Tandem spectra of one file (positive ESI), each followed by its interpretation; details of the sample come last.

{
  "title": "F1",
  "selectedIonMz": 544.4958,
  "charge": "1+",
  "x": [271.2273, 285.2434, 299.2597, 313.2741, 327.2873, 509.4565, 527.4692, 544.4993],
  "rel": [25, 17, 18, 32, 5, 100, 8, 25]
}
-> DG 29:0, C32H62O5, [M+NH4]+; diacylglycerol by its class-specific fragments. Retention time: 420 s.

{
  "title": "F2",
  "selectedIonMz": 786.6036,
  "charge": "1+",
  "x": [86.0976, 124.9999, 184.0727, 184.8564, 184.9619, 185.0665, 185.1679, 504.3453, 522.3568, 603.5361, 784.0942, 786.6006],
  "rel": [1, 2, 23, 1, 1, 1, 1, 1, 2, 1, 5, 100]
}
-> phosphatidylcholine; PC 36:2; C44H84NO8P; [M+H]+. Retention time: 400 s.

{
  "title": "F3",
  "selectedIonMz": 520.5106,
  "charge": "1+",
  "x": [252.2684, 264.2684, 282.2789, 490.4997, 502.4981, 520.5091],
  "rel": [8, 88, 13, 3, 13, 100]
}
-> Ion formula C34H66NO2+; adduct and structure open. Likely class: Sphingolipids. Estimated probability 1.00. Retention time: 409 s.

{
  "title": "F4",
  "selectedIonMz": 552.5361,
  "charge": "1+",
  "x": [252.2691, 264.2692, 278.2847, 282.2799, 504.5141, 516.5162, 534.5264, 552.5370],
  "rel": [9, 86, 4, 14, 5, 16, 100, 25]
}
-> Lipid: Cer 18:1;O2/17:0 (C35H69NO3, [M+H]+). Retention time: 425 s.

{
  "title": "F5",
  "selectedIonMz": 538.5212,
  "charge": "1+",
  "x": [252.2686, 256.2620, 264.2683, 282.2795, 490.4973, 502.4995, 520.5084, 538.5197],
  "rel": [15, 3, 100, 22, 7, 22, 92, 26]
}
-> Lipid: Cer 18:1;O2/16:0 (C34H67NO3, [M+H]+). Retention time: 410 s.

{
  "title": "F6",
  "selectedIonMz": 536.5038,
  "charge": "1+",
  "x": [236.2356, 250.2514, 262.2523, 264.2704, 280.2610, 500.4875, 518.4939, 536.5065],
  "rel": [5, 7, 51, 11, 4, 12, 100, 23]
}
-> Ion C34H66NO3+, likely [M+H]+ of C34H65NO3; structure open. Likely class: Sphingolipids. Estimated probability 0.99. Retention time: 384 s.

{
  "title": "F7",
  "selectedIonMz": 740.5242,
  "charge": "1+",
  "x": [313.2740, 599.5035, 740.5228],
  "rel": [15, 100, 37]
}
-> Lipid: PE 36:4 (C41H74NO8P, [M+H]+). Sum composition; the individual chains are not resolved. Retention time: 382 s.

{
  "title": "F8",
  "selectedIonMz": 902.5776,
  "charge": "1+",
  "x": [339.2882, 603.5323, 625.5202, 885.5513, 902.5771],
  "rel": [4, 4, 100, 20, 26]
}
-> Ion C47H85NO13P+, likely [M+NH4]+ of C47H81O13P; structure open. Likely class: Glycerophospholipids. Estimated probability 1.00. Retention time: 332 s.

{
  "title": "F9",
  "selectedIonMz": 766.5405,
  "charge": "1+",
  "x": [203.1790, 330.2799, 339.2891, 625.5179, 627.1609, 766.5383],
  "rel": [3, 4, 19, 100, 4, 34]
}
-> Fragments are those of a phosphatidylethanolamine. Mass fits PE 38:5, C43H76NO8P, as [M+H]+. Retention time: 385 s.

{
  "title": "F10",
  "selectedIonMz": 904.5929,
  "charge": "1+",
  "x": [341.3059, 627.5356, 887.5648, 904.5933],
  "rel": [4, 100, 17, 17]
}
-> Ion C47H87NO13P+, likely [M+NH4]+ of C47H83O13P; structure open. Likely class: Glycerophospholipids. Estimated probability 0.99. Retention time: 358 s.

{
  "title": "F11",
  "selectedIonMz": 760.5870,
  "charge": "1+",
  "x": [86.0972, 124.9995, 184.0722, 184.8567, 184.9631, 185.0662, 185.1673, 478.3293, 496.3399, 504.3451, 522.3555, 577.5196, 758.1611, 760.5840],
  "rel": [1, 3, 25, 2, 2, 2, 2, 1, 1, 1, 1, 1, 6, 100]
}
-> phosphatidylcholine; PC 34:1; C42H82NO8P; [M+H]+. Retention time: 393 s.

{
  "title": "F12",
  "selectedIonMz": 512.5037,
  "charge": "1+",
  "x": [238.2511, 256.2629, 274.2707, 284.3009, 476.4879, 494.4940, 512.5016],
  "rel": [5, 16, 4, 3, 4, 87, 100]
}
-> [M+H]+ of Cer 32:0;O2, C32H65NO3. Estimated probability 0.97. Retention time: 387 s.

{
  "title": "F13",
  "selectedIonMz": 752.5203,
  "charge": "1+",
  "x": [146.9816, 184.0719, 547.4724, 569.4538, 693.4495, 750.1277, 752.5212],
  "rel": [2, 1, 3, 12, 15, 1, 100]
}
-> Ion C40H76NNaO8P+, likely [M+Na]+ of C40H76NO8P; structure open. Likely class: Glycerophospholipids. Estimated probability 0.98. Retention time: 334 s.

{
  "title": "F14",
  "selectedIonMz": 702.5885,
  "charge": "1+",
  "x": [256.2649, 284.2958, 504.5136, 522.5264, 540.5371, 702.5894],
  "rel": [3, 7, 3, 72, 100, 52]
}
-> Tentative: HexCer 34:0;O2 (C40H79NO8, [M+H]+). Class: hexosylceramide. Retention time: 384 s.

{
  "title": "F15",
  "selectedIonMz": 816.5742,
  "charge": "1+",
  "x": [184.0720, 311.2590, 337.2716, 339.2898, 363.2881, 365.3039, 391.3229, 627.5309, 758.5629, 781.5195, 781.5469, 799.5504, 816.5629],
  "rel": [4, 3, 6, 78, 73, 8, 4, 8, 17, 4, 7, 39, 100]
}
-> Ion C44H83NO10P+, likely [M+NH4]+ of C44H79O10P; structure open. Likely class: Glycerophospholipids. Estimated probability 0.98. Retention time: 338 s.

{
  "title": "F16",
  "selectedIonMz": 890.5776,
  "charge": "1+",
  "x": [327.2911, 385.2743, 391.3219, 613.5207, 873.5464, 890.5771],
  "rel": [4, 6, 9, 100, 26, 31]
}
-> Level 3: PI 37:4 | C46H81O13P | [M+NH4]+. Only the total of carbons and double bonds is known. Retention time: 340 s.

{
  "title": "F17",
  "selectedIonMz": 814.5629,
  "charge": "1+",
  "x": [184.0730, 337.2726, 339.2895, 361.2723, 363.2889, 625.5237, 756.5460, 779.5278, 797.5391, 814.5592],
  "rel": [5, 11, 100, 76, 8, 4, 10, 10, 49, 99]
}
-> Ion C44H81NO10P+, likely [M+NH4]+ of C44H77O10P; structure open. Estimated probability 0.99. Retention time: 323 s.

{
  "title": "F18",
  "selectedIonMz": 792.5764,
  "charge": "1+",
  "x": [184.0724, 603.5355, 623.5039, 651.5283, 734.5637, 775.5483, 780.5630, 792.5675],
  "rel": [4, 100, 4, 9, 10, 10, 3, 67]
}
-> [M+NH4]+ of PG 36:2, C42H79O10P (rule-based lipid annotation). Retention time: 371 s.

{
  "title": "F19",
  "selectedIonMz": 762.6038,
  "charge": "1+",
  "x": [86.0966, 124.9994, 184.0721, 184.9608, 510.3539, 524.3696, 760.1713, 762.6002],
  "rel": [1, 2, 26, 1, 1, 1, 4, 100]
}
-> Fragments are those of a phosphatidylcholine. Mass fits PC 34:0, C42H84NO8P, as [M+H]+. Only the total of carbons and double bonds is known. Retention time: 426 s.

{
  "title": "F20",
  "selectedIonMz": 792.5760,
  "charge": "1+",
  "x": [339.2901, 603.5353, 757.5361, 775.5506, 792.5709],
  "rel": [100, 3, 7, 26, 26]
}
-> Ion C42H83NO10P+, likely [M+NH4]+ of C42H79O10P; structure open. Estimated probability 0.97. Retention time: 347 s.

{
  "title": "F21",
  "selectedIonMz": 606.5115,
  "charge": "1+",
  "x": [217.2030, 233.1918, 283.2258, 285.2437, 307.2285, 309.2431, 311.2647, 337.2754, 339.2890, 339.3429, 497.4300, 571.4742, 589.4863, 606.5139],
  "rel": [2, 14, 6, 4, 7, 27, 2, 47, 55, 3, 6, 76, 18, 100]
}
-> Fragments are those of a diacylglycerol. Mass fits DG 34:4, C37H64O5, as [M+NH4]+. Only the total of carbons and double bonds is known. Retention time: 425 s.

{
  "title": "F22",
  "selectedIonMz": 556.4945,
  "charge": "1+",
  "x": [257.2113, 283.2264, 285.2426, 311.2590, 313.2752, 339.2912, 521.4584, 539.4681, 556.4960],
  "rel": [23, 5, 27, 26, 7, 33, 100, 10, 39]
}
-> Level 3: DG 30:1 | C33H62O5 | [M+NH4]+. Retention time: 412 s.

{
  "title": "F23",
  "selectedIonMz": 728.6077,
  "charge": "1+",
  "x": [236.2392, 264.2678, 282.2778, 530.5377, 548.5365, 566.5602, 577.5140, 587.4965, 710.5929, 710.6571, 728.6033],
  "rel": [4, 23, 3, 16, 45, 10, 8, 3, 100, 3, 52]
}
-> Ion C42H82NO8+, likely [M+H]+ of C42H81NO8; structure open. Likely class: Sphingolipids. Estimated probability 0.98. Retention time: 410 s.

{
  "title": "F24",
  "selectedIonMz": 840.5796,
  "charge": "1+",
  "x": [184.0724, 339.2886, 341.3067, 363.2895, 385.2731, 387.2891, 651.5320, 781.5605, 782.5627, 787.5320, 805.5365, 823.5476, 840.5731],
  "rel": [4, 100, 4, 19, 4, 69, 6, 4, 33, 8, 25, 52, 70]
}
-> Ion C46H83NO10P+, likely [M+NH4]+ of C46H79O10P; structure open. Estimated probability 0.99. Retention time: 340 s.

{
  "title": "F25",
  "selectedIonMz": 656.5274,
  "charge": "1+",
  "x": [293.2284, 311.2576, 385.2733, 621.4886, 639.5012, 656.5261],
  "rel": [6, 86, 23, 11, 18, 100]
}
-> DG 16:1_22:6, C41H66O5, [M+NH4]+; diacylglycerol by its class-specific fragments. Chain lengths come from the fragments; sn-positions and double-bond positions are open. Retention time: 421 s.

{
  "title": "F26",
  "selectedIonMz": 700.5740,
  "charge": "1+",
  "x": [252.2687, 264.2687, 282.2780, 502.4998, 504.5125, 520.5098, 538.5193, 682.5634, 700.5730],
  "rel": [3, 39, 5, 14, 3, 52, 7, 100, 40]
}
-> Head-group and chain ions give hexosylceramide: HexCer 18:1;O2/16:0, C40H77NO8, [M+H]+. Double-bond positions are not determined. Retention time: 369 s.

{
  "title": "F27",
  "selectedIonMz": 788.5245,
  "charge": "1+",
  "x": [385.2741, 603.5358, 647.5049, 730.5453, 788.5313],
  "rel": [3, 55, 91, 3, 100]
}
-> [M+H]+ of PE 40:8, C45H74NO8P (rule-based lipid annotation). Retention time: 358 s.

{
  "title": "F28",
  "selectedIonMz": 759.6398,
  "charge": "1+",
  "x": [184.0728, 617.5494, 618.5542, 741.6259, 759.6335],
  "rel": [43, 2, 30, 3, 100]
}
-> [M+H]+ of SM 38:1;O2, C43H87N2O6P (rule-based lipid annotation). Only the total of carbons and double bonds is known. Retention time: 425 s.

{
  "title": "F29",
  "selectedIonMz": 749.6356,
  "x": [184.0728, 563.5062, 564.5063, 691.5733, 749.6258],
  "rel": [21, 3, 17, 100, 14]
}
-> Not annotated. Retention time: 342 s.

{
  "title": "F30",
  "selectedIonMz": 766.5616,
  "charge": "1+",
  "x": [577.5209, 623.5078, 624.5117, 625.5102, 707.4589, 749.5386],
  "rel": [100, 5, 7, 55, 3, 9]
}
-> Level 3: PG 34:1 | C40H77O10P | [M+NH4]+. Retention time: 362 s.

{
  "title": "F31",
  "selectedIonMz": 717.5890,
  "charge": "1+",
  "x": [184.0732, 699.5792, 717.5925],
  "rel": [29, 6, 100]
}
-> SM 35:1;O2, C40H81N2O6P, [M+H]+; sphingomyelin by its class-specific fragments. Sum composition; the individual chains are not resolved. Retention time: 344 s.

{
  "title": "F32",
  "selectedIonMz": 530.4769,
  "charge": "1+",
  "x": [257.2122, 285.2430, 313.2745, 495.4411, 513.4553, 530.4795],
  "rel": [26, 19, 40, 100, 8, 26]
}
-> [M+NH4]+ of DG 28:0, C31H60O5 (rule-based lipid annotation). Retention time: 407 s.

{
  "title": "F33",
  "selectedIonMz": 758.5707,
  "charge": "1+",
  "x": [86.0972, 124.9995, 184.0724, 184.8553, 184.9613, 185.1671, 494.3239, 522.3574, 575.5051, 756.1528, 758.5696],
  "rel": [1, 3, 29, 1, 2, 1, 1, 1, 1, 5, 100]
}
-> Level 3: PC 34:2 | C42H80NO8P | [M+H]+. Retention time: 375 s.

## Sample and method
Sample origin: Homo sapiens
Study design: Huh-7 (HuH-7 Lok) hepatoma cells with stable overexpression or shRNA knockdown of NAFLD-associated genes (GCKR, PPP1R3B, TM6SF2) were lipid-starved and loaded with oleic acid. Untargeted lipidomics compares each modified line with its vector or non-targeting control.
Sample: material: cultured hepatoma cells; medium: delipidated serum DMEM; genotype: non-targeting shRNA control; treatment: oleic acid 200 uM; method: positive mode QTOF lipidomics; time: 24 h; strain: HuH-7 Lok
Data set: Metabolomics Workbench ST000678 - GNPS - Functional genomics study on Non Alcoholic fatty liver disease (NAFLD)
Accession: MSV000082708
